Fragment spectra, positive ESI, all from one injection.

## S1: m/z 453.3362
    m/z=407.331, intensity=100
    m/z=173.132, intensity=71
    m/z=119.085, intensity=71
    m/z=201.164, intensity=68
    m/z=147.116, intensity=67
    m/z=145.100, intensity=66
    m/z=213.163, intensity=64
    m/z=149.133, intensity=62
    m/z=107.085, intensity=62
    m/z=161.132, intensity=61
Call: Ion formula C30H45O3+; adduct and structure open. This ion alone may not settle the call. tR 370 s.
Peaks: 407.331: C29H43O+ (CH2O2 lost); 213.163: C16H21+; 201.164: C15H21+; 173.132: C13H17+; 161.132: C12H17+; 149.133: C11H17+; 147.116: C11H15+; 145.100: C11H13+; 119.085: C9H11+; 107.085: C8H11+

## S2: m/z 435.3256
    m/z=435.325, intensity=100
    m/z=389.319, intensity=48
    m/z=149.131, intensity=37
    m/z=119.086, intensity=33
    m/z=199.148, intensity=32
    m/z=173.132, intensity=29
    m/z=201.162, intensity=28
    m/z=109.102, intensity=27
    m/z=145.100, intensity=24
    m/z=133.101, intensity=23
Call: Ion formula C30H43O2+; adduct and structure open. tR 371 s.
Peaks: 435.325: C30H43O2+ precursor; 389.319: C29H41+ (CH2O2 lost); 201.162: C15H21+; 199.148: C15H19+; 173.132: C13H17+; 133.101: C10H13+; 119.086: C9H11+; 109.102: C8H13+

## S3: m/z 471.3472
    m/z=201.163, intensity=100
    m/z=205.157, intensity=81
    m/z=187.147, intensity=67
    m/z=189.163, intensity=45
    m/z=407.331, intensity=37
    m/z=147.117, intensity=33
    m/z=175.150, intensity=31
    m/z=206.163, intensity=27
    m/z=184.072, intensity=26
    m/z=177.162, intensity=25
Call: Ion formula C30H47O4+; adduct and structure open. tR 378 s.
Peaks: 407.331: C29H43O+ (CH2O2 + H2O lost); 201.163: C15H21+; 189.163: C14H21+; 187.147: C14H19+; 184.072: C9H12O4+•; 147.117: C11H15+
Possible structures (probability): 0.30 euscaphic acid, CC1CCC2(C(=O)O)CCC3(C)C(=CCC4C5(C)CC(O)C(O)C(C)(C)C5CCC43C)C2C1(C)O as [M+H-H2O]+; 0.04 Goreishic acid I, CC1=C2C3=CCC4C5(C)CC(O)C(O)C(C)(C)C5CCC4(C)C3(C)CCC2(C(=O)O)CCC1C as [M+H]+; 0.03 3-Oxopomolic acid, CC1CCC2(C(=O)O)CCC3(C)C(=CCC4C5(C)CCC(=O)C(C)(C)C5CCC43C)C2C1(C)O as [M+H]+; 0.63 not listed

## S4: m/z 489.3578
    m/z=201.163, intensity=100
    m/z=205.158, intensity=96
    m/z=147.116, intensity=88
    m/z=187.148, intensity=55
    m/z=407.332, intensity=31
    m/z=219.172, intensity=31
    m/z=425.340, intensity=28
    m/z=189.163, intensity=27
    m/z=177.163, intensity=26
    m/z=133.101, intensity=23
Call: [M+H]+ of euscaphic acid (C30H48O5); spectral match. CC1CCC2(C(=O)O)CCC3(C)C(=CCC4C5(C)CC(O)C(O)C(C)(C)C5CCC43C)C2C1(C)O Could also be arjunic acid (CC1(C)CCC2(C(=O)O)CCC3(C)C(=CCC4C5(C)CC(O)C(O)C(C)(C)C5CCC43C)C2C1O). tR 379 s.
Peaks: 425.340: C29H45O2+ (CH2O2 + H2O lost); 407.332: C29H43O+ (CH6O4 lost); 205.158: C14H21O+; 201.163: C15H21+; 189.163: C14H21+; 187.148: C14H19+; 177.163: C13H21+; 147.116: C11H15+; 133.101: C10H13+

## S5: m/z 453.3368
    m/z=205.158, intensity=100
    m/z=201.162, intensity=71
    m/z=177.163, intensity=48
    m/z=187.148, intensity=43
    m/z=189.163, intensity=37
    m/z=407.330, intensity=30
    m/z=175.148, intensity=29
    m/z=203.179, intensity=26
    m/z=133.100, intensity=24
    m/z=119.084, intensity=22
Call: Ion formula C30H45O3+; adduct and structure open. May be an in-source fragment. tR 379 s.
Peaks: 407.330: C29H43O+ (CH2O2 lost); 205.158: C14H21O+; 203.179: C15H23+; 189.163: C14H21+; 187.148: C14H19+; 177.163: C13H21+; 175.148: C13H19+; 133.100: C10H13+; 119.084: C9H11+

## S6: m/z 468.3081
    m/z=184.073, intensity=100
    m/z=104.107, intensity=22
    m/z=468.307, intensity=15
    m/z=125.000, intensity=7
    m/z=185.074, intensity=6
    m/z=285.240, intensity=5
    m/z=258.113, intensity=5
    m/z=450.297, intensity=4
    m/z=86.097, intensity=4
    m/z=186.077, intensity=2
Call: lysophosphatidylcholine; LPC 14:0; C22H46NO7P; [M+H]+. tR 387 s.
Peaks: 468.307: C22H47NO7P+ precursor; 450.297: C22H45NO6P+ (H2O lost); 184.073: C5H15NO4P+; 125.000: C2H6O4P+; 104.107: C5H14NO+; 86.097: C5H12N+

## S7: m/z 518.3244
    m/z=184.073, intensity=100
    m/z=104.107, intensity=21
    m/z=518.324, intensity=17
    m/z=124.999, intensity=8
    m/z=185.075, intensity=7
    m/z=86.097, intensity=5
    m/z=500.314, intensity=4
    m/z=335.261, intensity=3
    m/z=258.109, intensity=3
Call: Level 3: LPC 18:3 | C26H48NO7P | [M+H]+. tR 392 s.
Peaks: 518.324: C26H49NO7P+ precursor; 500.314: C26H47NO6P+ (H2O lost); 184.073: C5H15NO4P+; 124.999: C2H6O4P+; 104.107: C5H14NO+; 86.097: C5H12N+

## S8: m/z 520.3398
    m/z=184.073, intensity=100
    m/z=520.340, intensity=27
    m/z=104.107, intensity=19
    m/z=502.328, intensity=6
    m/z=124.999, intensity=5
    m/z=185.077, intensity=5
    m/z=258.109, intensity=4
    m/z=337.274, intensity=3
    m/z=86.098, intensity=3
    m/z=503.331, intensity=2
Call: Lipid: LPC 18:2 (C26H50NO7P, [M+H]+). tR 408 s.
Peaks: 520.340: C26H51NO7P+ precursor; 502.328: C26H49NO6P+ (H2O lost); 258.109: C8H21NO6P+; 184.073: C5H15NO4P+; 124.999: C2H6O4P+; 104.107: C5H14NO+

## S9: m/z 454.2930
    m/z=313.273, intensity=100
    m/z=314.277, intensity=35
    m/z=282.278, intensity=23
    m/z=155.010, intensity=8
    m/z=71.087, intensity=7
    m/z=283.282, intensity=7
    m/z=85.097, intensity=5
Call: Level 3: LPE 16:0 | C21H44NO7P | [M+H]+. The spectrum gives chain length, not branching or attachment site. tR 420 s.
Peaks: 313.273: C19H37O3+; 282.278: C18H36NO+; 155.010: C3H8O5P+

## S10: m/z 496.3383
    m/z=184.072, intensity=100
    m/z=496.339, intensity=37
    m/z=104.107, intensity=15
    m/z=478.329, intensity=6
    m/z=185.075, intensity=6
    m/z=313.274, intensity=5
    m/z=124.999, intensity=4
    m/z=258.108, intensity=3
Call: Level 3: LPC 16:0 | C24H50NO7P | [M+H]+. tR 420 s.
Peaks: 478.329: C24H49NO6P+ (H2O lost); 313.274: C19H37O3+; 184.072: C5H15NO4P+; 104.107: C5H14NO+

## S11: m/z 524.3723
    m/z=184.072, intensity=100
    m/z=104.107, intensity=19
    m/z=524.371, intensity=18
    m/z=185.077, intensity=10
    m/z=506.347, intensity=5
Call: Ion formula C26H55NO7P+; adduct and structure open. tR 461 s.
Peaks: 524.371: C26H55NO7P+ precursor; 184.072: C5H15NO4P+; 104.107: C5H14NO+

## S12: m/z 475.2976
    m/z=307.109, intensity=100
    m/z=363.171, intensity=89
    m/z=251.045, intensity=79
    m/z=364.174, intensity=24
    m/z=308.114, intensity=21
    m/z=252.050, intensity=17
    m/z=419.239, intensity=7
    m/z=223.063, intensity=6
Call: Ion C28H44O4P+, likely [M+H]+ of C28H43O4P; structure open. tR 497 s.
Peaks: 363.171: C20H28O4P+; 307.109: C16H20O4P+
Possible structures for C28H43O4P [M+H]+ (probability): 0.30 bis(2,4-ditert-butylphenyl) hydrogen phosphate, CC(C)(C)c1ccc(OP(=O)(O)Oc2ccc(C(C)(C)C)cc2C(C)(C)C)c(C(C)(C)C)c1; 0.07 bis(2,6-ditert-butylphenyl) hydrogen phosphate, CC(C)(C)c1cccc(C(C)(C)C)c1OP(=O)(O)Oc1c(C(C)(C)C)cccc1C(C)(C)C; 0.04 CC(C)(C)CC(C)(C)c1ccc(OP(=O)(O)Oc2ccc(C(C)(C)CC(C)(C)C)cc2)cc1; 0.03 bis(3,5-ditert-butylphenyl) hydrogen phosphate, CC(C)(C)c1cc(OP(=O)(O)Oc2cc(C(C)(C)C)cc(C(C)(C)C)c2)cc(C(C)(C)C)c1; 0.56 not listed

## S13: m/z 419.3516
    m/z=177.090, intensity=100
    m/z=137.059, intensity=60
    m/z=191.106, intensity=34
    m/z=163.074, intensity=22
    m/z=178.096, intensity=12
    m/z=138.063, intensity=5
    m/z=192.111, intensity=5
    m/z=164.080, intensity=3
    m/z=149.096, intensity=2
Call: Ion C27H47O3+, likely [M+H]+ of C27H46O3; structure open. Class: Prenol lipids. tR 538 s.
Peaks: 191.106: C12H15O2+; 177.090: C11H13O2+; 163.074: C10H11O2+; 137.059: C8H9O2+
Possible structures for C27H46O3 [M+H]+ (probability): 0.49 Cc1cc(O)cc2c1OC(C)(CCCC(C)CCCC(C)CCCC(C)CO)CC2; 0.51 not listed

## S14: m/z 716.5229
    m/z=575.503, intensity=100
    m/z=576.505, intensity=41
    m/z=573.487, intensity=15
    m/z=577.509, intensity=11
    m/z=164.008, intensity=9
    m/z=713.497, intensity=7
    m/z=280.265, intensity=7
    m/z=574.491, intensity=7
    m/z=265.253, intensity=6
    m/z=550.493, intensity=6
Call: [M+H]+ of PE 34:2, C39H74NO8P (rule-based lipid annotation). tR 541 s.
Peaks: 575.503: C37H67O4+; 573.487: C37H65O4+; 550.493: C31H69NO4P+; 265.253: C18H33O+

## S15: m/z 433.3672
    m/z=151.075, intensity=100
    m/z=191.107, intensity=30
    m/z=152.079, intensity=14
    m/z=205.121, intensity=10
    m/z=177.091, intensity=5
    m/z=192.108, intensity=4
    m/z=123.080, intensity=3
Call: Ion C28H49O3+, likely [M+H]+ of C28H48O3; structure open. tR 556 s.
Peaks: 205.121: C13H17O2+; 191.107: C12H15O2+; 177.091: C11H13O2+; 151.075: C9H11O2+
Possible structures for C28H48O3 [M+H]+ (probability): 0.30 13'-Hydroxy-gamma-tocopherol, Cc1c(O)cc2c(c1C)OC(C)(CCCC(C)CCCC(C)CCCC(C)CO)CC2; 0.04 Cc1cc(O)c(C)c2c1OC(C)(CCCC(C)CCCC(C)CCCC(C)CO)CC2 (in silico); 0.66 not listed

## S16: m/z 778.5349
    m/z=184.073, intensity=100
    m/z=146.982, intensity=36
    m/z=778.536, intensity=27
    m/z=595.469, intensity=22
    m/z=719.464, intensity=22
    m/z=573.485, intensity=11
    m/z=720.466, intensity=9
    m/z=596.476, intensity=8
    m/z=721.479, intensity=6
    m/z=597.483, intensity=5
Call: [M+H]+ of PC 36:6, C44H76NO8P. tR 572 s.
Peaks: 778.536: C44H77NO8P+ precursor; 721.479: C41H70O8P+ (C3H7N lost); 719.464: C41H68O8P+ (C3H9N lost); 573.485: C37H65O4+; 184.073: C5H15NO4P+

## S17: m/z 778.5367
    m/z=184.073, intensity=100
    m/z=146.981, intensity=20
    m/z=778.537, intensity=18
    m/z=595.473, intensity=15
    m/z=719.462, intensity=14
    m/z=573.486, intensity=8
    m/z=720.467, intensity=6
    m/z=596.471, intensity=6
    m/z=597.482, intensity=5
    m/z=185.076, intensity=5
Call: [M+H]+ of PC 36:6, C44H76NO8P. tR 574 s.
Peaks: 778.537: C44H77NO8P+ precursor; 719.462: C41H68O8P+ (C3H9N lost); 573.486: C37H65O4+; 184.073: C5H15NO4P+

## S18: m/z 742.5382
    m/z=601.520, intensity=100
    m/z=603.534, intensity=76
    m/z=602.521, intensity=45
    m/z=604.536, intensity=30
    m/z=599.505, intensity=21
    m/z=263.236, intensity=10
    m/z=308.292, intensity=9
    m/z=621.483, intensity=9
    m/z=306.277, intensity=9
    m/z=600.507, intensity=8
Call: PE 36:3, C41H76NO8P, [M+H]+; phosphatidylethanolamine by its class-specific fragments. tR 576 s.
Peaks: 621.483: C34H70O7P+; 603.534: C39H71O4+; 601.520: C39H69O4+; 599.505: C39H67O4+; 306.277: C20H36NO+; 263.236: C18H31O+

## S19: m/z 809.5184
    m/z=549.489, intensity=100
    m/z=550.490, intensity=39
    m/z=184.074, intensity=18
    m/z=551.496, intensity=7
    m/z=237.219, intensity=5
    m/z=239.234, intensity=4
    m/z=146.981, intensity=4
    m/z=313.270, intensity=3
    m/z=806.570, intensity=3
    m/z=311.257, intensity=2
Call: Ion C41H78O13P+, likely [M+H]+ of C41H77O13P; structure open. tR 579 s.
Peaks: 549.489: C35H65O4+; 184.074: C9H12O4+•

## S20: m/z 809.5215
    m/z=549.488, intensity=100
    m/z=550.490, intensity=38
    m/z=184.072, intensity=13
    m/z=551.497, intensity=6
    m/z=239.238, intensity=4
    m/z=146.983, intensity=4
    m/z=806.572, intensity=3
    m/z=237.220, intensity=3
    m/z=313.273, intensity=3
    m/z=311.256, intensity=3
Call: Ion C41H78O13P+, likely [M+H]+ of C41H77O13P; structure open. tR 582 s.
Peaks: 549.488: C35H65O4+; 239.238: C16H31O+; 184.072: C9H12O4+•

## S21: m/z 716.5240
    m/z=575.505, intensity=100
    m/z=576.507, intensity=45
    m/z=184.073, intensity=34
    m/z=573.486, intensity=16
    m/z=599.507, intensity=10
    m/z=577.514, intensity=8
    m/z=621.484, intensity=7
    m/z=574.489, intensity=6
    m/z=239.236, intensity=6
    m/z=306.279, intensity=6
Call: Ion formula C39H75NO8P+; adduct and structure open. tR 594 s.
Peaks: 621.484: C34H70O7P+ (C5H5NO lost); 575.505: C37H67O4+; 573.486: C37H65O4+; 306.279: C20H36NO+; 239.236: C16H31O+; 184.073: C5H15NO4P+

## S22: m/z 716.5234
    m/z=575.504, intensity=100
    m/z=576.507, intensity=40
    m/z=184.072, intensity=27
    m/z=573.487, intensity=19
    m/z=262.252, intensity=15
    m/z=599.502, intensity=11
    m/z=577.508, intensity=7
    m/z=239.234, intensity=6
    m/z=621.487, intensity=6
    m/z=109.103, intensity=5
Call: Ion formula C39H75NO8P+; adduct and structure open. tR 595 s.
Peaks: 575.504: C37H67O4+; 573.487: C37H65O4+; 262.252: C18H32N+; 184.072: C9H12O4+•

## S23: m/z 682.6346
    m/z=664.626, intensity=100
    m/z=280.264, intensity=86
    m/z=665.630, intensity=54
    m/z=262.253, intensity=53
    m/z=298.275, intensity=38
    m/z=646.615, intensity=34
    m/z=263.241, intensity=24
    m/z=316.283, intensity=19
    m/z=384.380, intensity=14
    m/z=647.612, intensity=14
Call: Ion C42H84NO5+, likely [M+H]+ of C42H83NO5; structure open. tR 601 s.
Peaks: 664.626: C42H82NO4+ (H2O lost); 646.615: C42H80NO3+ (2 H2O lost); 316.283: C18H38NO3+; 298.275: C18H36NO2+; 280.264: C18H34NO+; 262.253: C18H32N+

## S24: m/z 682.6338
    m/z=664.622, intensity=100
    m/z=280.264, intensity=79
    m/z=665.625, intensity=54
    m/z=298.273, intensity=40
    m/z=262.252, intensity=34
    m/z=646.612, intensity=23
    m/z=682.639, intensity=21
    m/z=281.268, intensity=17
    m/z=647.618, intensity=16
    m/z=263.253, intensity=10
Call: Ion C42H84NO5+, likely [M+H]+ of C42H83NO5; structure open. tR 602 s.
Peaks: 682.639: C42H84NO5+ precursor; 664.622: C42H82NO4+ (H2O lost); 646.612: C42H80NO3+ (2 H2O lost); 298.273: C18H36NO2+; 280.264: C18H34NO+; 262.252: C18H32N+

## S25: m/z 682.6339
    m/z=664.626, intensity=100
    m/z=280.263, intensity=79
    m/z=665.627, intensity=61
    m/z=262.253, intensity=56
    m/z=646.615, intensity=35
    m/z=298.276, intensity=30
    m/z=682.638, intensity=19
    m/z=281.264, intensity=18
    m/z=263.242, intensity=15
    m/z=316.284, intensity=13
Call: Ion C42H84NO5+, likely [M+H]+ of C42H83NO5; structure open. tR 605 s.
Peaks: 682.638: C42H84NO5+ precursor; 664.626: C42H82NO4+ (H2O lost); 646.615: C42H80NO3+ (2 H2O lost); 316.284: C18H38NO3+; 298.276: C18H36NO2+; 280.263: C18H34NO+; 262.253: C18H32N+

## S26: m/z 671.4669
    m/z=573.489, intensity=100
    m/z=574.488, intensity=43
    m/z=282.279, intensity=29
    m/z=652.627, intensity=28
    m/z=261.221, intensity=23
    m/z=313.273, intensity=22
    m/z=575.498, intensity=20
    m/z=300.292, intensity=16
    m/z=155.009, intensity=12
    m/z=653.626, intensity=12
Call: Ion C37H68O8P+, likely [M+H]+ of C37H67O8P; structure open. tR 630 s.
Peaks: 573.489: C37H65O4+ (H3PO4 lost); 313.273: C19H37O3+; 261.221: C18H29O+; 155.009: C3H8O5P+

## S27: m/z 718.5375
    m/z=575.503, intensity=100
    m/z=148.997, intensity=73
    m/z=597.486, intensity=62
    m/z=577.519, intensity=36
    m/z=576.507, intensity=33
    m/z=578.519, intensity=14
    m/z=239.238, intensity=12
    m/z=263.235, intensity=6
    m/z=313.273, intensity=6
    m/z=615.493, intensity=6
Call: Lipid: PE 34:1 (C39H76NO8P, [M+H]+). Sum composition; the individual chains are not resolved. tR 687 s.
Peaks: 597.486: C32H70O7P+; 577.519: C37H69O4+; 575.503: C37H67O4+; 313.273: C19H37O3+; 263.235: C18H31O+; 239.238: C16H31O+

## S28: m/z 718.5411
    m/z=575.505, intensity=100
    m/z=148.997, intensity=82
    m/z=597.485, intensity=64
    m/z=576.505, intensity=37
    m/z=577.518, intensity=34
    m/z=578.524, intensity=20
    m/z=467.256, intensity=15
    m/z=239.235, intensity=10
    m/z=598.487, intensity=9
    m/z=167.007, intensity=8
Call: Fragments are those of a phosphatidylethanolamine. Mass fits PE 34:1, C39H76NO8P, as [M+H]+. Only the total of carbons and double bonds is known. tR 692 s.
Peaks: 597.485: C32H70O7P+; 578.524: C33H73NO4P+; 577.518: C37H69O4+; 575.505: C37H67O4+; 239.235: C16H31O+

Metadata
Source given for the study: food metagenome
MS platform: maXis
Method: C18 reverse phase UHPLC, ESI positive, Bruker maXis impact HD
Food category: food_source_plant
Setting: solid material, frozen
Material: Blackberries_raw
Extract: ethanol-water (19:1)
Data set: GFOP - Food - Beverage - Data set 1
Accession: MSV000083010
